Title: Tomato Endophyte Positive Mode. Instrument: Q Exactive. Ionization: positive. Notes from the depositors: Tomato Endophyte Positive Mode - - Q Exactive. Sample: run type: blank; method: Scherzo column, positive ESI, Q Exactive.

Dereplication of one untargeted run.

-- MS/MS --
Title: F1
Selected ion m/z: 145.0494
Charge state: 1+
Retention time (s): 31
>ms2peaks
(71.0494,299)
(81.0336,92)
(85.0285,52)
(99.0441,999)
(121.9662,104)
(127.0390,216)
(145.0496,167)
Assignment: Ion formula C6H9O4+; adduct and structure open. Confidence 1.00.

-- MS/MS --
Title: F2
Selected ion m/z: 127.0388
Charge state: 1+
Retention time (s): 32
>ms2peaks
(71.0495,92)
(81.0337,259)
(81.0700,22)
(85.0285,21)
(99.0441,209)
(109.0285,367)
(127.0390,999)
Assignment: Ion formula C6H7O3+; adduct and structure open. Confidence 1.00.

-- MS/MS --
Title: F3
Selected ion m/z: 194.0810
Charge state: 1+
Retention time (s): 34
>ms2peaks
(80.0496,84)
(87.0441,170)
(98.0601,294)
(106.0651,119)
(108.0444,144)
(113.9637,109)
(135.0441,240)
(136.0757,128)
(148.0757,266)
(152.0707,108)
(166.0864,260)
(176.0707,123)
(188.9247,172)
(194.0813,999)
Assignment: Ion formula C10H12NO3+; adduct and structure open. Confidence 0.99.

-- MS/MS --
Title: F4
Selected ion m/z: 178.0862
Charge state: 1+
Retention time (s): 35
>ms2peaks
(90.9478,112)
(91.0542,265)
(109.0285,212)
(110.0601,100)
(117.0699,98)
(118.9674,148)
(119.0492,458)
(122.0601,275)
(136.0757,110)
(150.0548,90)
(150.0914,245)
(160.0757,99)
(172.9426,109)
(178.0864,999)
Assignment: Ion formula C10H12NO2+; adduct and structure open. Confidence 1.00.
Ranked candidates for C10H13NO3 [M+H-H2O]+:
  N-Acetyldopamine, CC(=O)NCCc1ccc(O)c(O)c1 (29%)
  not listed (71%)

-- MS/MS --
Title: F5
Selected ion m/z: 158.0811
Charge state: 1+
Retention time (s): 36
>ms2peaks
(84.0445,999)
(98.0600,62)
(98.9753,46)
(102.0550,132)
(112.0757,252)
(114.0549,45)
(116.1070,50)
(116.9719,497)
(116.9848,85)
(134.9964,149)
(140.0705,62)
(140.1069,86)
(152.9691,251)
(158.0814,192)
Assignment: Ion formula C7H12NO3+; adduct and structure open. Confidence 1.00.

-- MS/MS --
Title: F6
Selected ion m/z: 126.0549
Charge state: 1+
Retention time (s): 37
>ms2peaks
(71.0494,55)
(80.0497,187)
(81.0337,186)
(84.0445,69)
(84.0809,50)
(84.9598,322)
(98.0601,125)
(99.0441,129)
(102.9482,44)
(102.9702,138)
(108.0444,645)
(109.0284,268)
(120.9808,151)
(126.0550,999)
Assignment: C6H8NO2+; most likely C6H7NO2 as [M+H]+. No structure assigned. Confidence 0.93.
Ranked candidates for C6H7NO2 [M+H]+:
  4-aminobenzene-1,3-diol, Nc1ccc(O)cc1O (7%)
  4-Aminocatechol, Nc1ccc(O)c(O)c1 (7%)
  3-aminobenzene-1,2-diol, Nc1cccc(O)c1O (7%)
  2-aminobenzene-1,3-diol, Nc1c(O)cccc1O (5%)
  aminohydroquinone, Nc1cc(O)ccc1O (4%)
  not listed (70%)

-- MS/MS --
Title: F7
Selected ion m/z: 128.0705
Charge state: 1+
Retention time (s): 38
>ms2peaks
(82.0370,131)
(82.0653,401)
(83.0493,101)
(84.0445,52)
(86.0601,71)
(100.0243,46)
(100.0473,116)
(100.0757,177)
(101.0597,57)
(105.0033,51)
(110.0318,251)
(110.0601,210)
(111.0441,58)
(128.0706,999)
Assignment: Ion formula C6H10NO2+; adduct and structure open. Confidence 1.00.

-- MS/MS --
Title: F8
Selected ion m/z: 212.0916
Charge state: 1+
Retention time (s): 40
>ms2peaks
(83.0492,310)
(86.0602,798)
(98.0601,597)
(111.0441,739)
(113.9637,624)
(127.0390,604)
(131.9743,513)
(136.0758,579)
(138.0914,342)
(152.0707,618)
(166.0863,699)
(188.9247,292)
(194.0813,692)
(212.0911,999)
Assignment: Ion formula C10H14NO4+; adduct and structure open. Confidence 0.99.
